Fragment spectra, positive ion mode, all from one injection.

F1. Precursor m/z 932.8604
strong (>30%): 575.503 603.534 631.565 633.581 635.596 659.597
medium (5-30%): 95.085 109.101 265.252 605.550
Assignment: Level 3: TG 56:2 | C59H110O6 | [M+NH4]+. It comes off at 1743 s.
Assigned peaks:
95.085 C7H11+
109.101 C8H13+
265.252 C18H33O+
575.503 C37H67O4+
603.534 C39H71O4+
605.550 C39H73O4+
631.565 C41H75O4+
633.581 C41H77O4+
635.596 C41H79O4+
659.597 C43H79O4+

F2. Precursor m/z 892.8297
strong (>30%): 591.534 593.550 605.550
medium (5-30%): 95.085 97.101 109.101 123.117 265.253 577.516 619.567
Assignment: triacylglycerol; TG 53:1; C56H106O6; [M+NH4]+. It comes off at 1722 s.
Assigned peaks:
95.085 C7H11+
97.101 C7H13+
109.101 C8H13+
123.117 C9H15+
265.253 C18H33O+
577.516 C37H69O4+
591.534 C38H71O4+
593.550 C38H73O4+
605.550 C39H73O4+
619.567 C40H75O4+

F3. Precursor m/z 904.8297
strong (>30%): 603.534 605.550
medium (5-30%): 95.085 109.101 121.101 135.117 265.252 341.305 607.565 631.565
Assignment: [M+NH4]+ of TG 54:2, C57H106O6 (rule-based lipid annotation). It comes off at 1721 s.
Assigned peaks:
95.085 C7H11+
109.101 C8H13+
121.101 C9H13+
135.117 C10H15+
265.252 C18H33O+
341.305 C21H41O3+
603.534 C39H71O4+
605.550 C39H73O4+
607.565 C39H75O4+
631.565 C41H75O4+

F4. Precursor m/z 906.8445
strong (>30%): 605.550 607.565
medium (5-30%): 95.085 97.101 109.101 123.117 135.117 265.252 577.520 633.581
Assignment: [M+NH4]+ of TG 54:1, C57H108O6 (rule-based lipid annotation). Sum composition; the individual chains are not resolved. It comes off at 1736 s.
Assigned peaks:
95.085 C7H11+
97.101 C7H13+
109.101 C8H13+
123.117 C9H15+
135.117 C10H15+
265.252 C18H33O+
577.520 C37H69O4+
605.550 C39H73O4+
607.565 C39H75O4+
633.581 C41H77O4+

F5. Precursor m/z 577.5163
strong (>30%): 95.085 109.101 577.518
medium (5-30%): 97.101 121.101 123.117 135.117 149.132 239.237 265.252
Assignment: Composition C37H69O4+; not identified further. Likely class: Glycerolipids. (p = 1.00). It comes off at 1711 s.
Assigned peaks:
95.085 C7H11+
97.101 C7H13+
109.101 C8H13+
121.101 C9H13+
123.117 C9H15+
135.117 C10H15+
149.132 C11H17+
239.237 C16H31O+
265.252 C18H33O+
577.518 C37H69O4+ (precursor)

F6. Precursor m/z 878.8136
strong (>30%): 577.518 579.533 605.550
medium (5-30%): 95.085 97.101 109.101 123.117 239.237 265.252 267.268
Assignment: [M+NH4]+ of TG 52:1, C55H104O6 (rule-based lipid annotation). Sum composition; the individual chains are not resolved. It comes off at 1716 s.
Assigned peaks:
95.085 C7H11+
97.101 C7H13+
109.101 C8H13+
123.117 C9H15+
239.237 C16H31O+
265.252 C18H33O+
267.268 C18H35O+
577.518 C37H69O4+
579.533 C37H71O4+
605.550 C39H73O4+

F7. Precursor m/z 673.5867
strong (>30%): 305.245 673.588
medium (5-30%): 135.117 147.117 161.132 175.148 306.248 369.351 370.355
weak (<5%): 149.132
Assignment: Ion C45H78NaO2+, likely [M+Na]+ of C45H78O2; structure open. (p = 0.97). It comes off at 1729 s.
Assigned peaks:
135.117 C10H15+
147.117 C11H15+
149.132 C11H17+
161.132 C12H17+
175.148 C13H19+
305.245 C18H34NaO2+
369.351 C27H45+
673.588 C45H78NaO2+ (precursor)

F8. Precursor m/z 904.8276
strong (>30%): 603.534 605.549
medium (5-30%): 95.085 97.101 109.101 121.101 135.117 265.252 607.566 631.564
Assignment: Lipid: TG 54:2 (C57H106O6, [M+NH4]+). Only the total of carbons and double bonds is known. It comes off at 1712 s.
Assigned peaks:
95.085 C7H11+
97.101 C7H13+
109.101 C8H13+
121.101 C9H13+
135.117 C10H15+
265.252 C18H33O+
603.534 C39H71O4+
605.549 C39H73O4+
607.566 C39H75O4+
631.564 C41H75O4+

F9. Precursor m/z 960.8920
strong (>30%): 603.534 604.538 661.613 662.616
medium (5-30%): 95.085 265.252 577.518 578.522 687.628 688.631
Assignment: triacylglycerol; TG 58:2; C61H114O6; [M+NH4]+. It comes off at 1759 s.
Assigned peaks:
95.085 C7H11+
265.252 C18H33O+
577.518 C37H69O4+
603.534 C39H71O4+
661.613 C43H81O4+
687.628 C45H83O4+

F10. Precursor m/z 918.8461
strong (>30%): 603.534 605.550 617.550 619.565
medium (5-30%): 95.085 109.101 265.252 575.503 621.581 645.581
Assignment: triacylglycerol; TG 55:2; C58H108O6; [M+NH4]+. Only the total of carbons and double bonds is known. It comes off at 1726 s.
Assigned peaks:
95.085 C7H11+
109.101 C8H13+
265.252 C18H33O+
575.503 C37H67O4+
603.534 C39H71O4+
605.550 C39H73O4+
617.550 C40H73O4+
619.565 C40H75O4+
621.581 C40H77O4+
645.581 C42H77O4+

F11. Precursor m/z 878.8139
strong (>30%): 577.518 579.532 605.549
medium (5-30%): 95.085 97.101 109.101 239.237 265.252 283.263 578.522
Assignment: Level 3: TG 52:1 | C55H104O6 | [M+NH4]+. Sum composition; the individual chains are not resolved. It comes off at 1727 s.
Assigned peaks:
95.085 C7H11+
97.101 C7H13+
109.101 C8H13+
239.237 C16H31O+
265.252 C18H33O+
283.263 C18H35O2+
577.518 C37H69O4+
579.532 C37H71O4+
605.549 C39H73O4+

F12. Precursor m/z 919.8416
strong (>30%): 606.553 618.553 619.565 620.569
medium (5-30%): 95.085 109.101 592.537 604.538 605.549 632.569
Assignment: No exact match. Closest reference: TG 53:2 ([M+NH4]+ 890.8171), shifted by +29.0265 (+CH3N). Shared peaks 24, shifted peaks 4. Likely C57H107NO6, observed as [M+NH4]+. Treat the relationship as a lead only. It comes off at 1719 s.
Assigned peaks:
95.085 C7H11+
109.101 C8H13+
605.549 C39H73O4+
619.565 C40H75O4+

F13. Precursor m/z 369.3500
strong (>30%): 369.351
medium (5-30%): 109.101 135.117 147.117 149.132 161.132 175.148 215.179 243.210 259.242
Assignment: Composition C27H45+; not identified further. Likely class: Steroids and steroid derivatives. (p = 1.00). It comes off at 1774 s.
Assigned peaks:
109.101 C8H13+
135.117 C10H15+
147.117 C11H15+
149.132 C11H17+
161.132 C12H17+
175.148 C13H19+
215.179 C16H23+
243.210 C18H27+
259.242 C19H31+
369.351 C27H45+ (precursor)

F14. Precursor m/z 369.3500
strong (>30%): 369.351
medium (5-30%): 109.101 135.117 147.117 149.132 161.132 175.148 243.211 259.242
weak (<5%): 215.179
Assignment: Composition C27H45+; not identified further. Likely class: Steroids and steroid derivatives. (p = 1.00). It comes off at 1784 s.
Assigned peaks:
109.101 C8H13+
135.117 C10H15+
147.117 C11H15+
149.132 C11H17+
161.132 C12H17+
175.148 C13H19+
215.179 C16H23+
243.211 C18H27+
259.242 C19H31+
369.351 C27H45+ (precursor)

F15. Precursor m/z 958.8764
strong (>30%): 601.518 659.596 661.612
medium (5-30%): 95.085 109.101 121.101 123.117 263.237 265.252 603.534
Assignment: triacylglycerol; TG 58:3; C61H112O6; [M+NH4]+. It comes off at 1746 s.
Assigned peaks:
95.085 C7H11+
109.101 C8H13+
121.101 C9H13+
123.117 C9H15+
263.237 C18H31O+
265.252 C18H33O+
601.518 C39H69O4+
603.534 C39H71O4+
659.596 C43H79O4+
661.612 C43H81O4+

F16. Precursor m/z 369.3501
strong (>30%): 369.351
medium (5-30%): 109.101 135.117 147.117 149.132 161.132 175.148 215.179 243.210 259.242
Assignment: Composition C27H45+; not identified further. (p = 1.00). It comes off at 1754 s.
Assigned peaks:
109.101 C8H13+
135.117 C10H15+
147.117 C11H15+
149.132 C11H17+
161.132 C12H17+
175.148 C13H19+
215.179 C16H23+
243.210 C18H27+
259.242 C19H31+
369.351 C27H45+ (precursor)

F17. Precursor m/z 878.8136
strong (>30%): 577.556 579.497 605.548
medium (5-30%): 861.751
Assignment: Ion C55H108NO6+, likely [M+NH4]+ of C55H104O6; structure open. (p = 0.99). It comes off at 1717 s.
Assigned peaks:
577.556 C38H73O3+
579.497 C36H67O5+
605.548 C39H73O4+

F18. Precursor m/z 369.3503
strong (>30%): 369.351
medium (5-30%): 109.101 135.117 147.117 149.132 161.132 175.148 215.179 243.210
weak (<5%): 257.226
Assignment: Composition C27H45+; not identified further. Likely class: Steroids and steroid derivatives. (p = 1.00). It comes off at 1744 s.
Assigned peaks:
109.101 C8H13+
135.117 C10H15+
147.117 C11H15+
149.132 C11H17+
161.132 C12H17+
175.148 C13H19+
215.179 C16H23+
243.210 C18H27+
257.226 C19H29+
369.351 C27H45+ (precursor)

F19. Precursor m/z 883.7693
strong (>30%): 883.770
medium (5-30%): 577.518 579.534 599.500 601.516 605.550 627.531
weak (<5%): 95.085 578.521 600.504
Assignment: Ion C55H104NaO6+, likely [M+Na]+ of C55H104O6; structure open. Likely class: Glycerolipids. (p = 0.99). It comes off at 1722 s.
Assigned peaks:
95.085 C7H11+
577.518 C37H69O4+
599.500 C37H68NaO4+
605.550 C39H73O4+
627.531 C39H72NaO4+
883.770 C55H104NaO6+ (precursor)

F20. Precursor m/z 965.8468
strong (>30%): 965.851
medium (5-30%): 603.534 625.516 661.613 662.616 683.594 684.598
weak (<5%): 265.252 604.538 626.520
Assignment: Ion formula probably C61H114NaO6+. It comes off at 1761 s.
Assigned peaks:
265.252 C18H33O+
603.534 C39H71O4+
625.516 C39H70NaO4+
661.613 C43H81O4+
965.851 C61H114NaO6+ (precursor)

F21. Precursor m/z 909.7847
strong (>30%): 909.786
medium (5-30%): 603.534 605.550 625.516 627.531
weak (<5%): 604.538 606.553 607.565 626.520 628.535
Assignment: Ion C57H106NaO6+, likely [M+Na]+ of C57H106O6; structure open. Likely class: Glycerolipids. (p = 0.95). It comes off at 1718 s.
Assigned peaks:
603.534 C39H71O4+
605.550 C39H73O4+
625.516 C39H70NaO4+
909.786 C57H106NaO6+ (precursor)

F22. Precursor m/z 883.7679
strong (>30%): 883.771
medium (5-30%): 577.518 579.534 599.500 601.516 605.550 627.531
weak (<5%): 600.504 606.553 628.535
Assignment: Ion C55H104NaO6+, likely [M+Na]+ of C55H104O6; structure open. Likely class: Glycerolipids. (p = 0.99). It comes off at 1713 s.
Assigned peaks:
577.518 C37H69O4+
579.534 C37H71O4+
599.500 C37H68NaO4+
605.550 C39H73O4+
627.531 C39H72NaO4+
883.771 C55H104NaO6+ (precursor)

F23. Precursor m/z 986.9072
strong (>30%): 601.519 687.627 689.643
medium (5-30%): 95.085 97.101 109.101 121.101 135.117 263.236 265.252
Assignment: Level 3: TG 60:3 | C63H116O6 | [M+NH4]+. It comes off at 1766 s.
Assigned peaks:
95.085 C7H11+
97.101 C7H13+
109.101 C8H13+
121.101 C9H13+
135.117 C10H15+
263.236 C18H31O+
265.252 C18H33O+
601.519 C39H69O4+
687.627 C45H83O4+
689.643 C45H85O4+

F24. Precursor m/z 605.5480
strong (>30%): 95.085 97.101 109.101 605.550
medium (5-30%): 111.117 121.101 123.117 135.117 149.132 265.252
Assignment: Composition C39H73O4+; not identified further. Likely class: Glycerolipids. (p = 0.96). It comes off at 1709 s.
Assigned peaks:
95.085 C7H11+
97.101 C7H13+
109.101 C8H13+
111.117 C8H15+
121.101 C9H13+
123.117 C9H15+
135.117 C10H15+
149.132 C11H17+
265.252 C18H33O+
605.550 C39H73O4+ (precursor)

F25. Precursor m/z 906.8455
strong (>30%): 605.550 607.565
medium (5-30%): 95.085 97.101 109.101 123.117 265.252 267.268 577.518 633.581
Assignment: Lipid: TG 54:1 (C57H108O6, [M+NH4]+). Only the total of carbons and double bonds is known. It comes off at 1745 s.
Assigned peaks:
95.085 C7H11+
97.101 C7H13+
109.101 C8H13+
123.117 C9H15+
265.252 C18H33O+
267.268 C18H35O+
577.518 C37H69O4+
605.550 C39H73O4+
607.565 C39H75O4+
633.581 C41H77O4+

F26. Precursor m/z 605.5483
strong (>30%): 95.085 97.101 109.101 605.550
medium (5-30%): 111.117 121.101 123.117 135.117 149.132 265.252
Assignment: Composition C39H73O4+; not identified further. Likely class: Glycerolipids. (p = 0.96). It comes off at 1720 s.
Assigned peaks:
95.085 C7H11+
97.101 C7H13+
109.101 C8H13+
111.117 C8H15+
121.101 C9H13+
123.117 C9H15+
135.117 C10H15+
149.132 C11H17+
265.252 C18H33O+
605.550 C39H73O4+ (precursor)

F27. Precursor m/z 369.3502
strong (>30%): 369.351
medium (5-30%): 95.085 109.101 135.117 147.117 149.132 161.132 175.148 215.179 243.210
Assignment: Composition C27H45+; not identified further. (p = 1.00). It comes off at 1767 s.
Assigned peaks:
95.085 C7H11+
109.101 C8H13+
135.117 C10H15+
147.117 C11H15+
149.132 C11H17+
161.132 C12H17+
175.148 C13H19+
215.179 C16H23+
243.210 C18H27+
369.351 C27H45+ (precursor)

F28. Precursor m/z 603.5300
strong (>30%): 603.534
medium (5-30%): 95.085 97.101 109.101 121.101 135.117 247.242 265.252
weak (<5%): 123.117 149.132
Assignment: Composition C39H71O4+; not identified further. Likely class: Glycerolipids. (p = 1.00). It comes off at 1714 s.
Assigned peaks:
95.085 C7H11+
97.101 C7H13+
109.101 C8H13+
121.101 C9H13+
123.117 C9H15+
135.117 C10H15+
149.132 C11H17+
247.242 C18H31+
265.252 C18H33O+
603.534 C39H71O4+ (precursor)

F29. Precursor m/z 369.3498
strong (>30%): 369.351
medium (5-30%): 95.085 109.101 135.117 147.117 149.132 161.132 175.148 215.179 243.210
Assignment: Composition C27H45+; not identified further. Likely class: Steroids and steroid derivatives. (p = 1.00). It comes off at 1717 s.
Assigned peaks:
95.085 C7H11+
109.101 C8H13+
135.117 C10H15+
147.117 C11H15+
149.132 C11H17+
161.132 C12H17+
175.148 C13H19+
215.179 C16H23+
243.210 C18H27+
369.351 C27H45+ (precursor)

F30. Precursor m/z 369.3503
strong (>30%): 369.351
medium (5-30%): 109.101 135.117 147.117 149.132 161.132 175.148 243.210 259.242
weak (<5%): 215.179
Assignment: Composition C27H45+; not identified further. Likely class: Steroids and steroid derivatives. (p = 1.00). It comes off at 1725 s.
Assigned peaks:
109.101 C8H13+
135.117 C10H15+
147.117 C11H15+
149.132 C11H17+
161.132 C12H17+
175.148 C13H19+
215.179 C16H23+
243.210 C18H27+
259.242 C19H31+
369.351 C27H45+ (precursor)

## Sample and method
MS platform: LTQ Velos ETD
Study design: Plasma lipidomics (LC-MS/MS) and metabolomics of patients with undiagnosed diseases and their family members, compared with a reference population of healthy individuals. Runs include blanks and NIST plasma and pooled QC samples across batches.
Run type: pooled QC
Method: LC-MS/MS lipidomics, positive mode
Data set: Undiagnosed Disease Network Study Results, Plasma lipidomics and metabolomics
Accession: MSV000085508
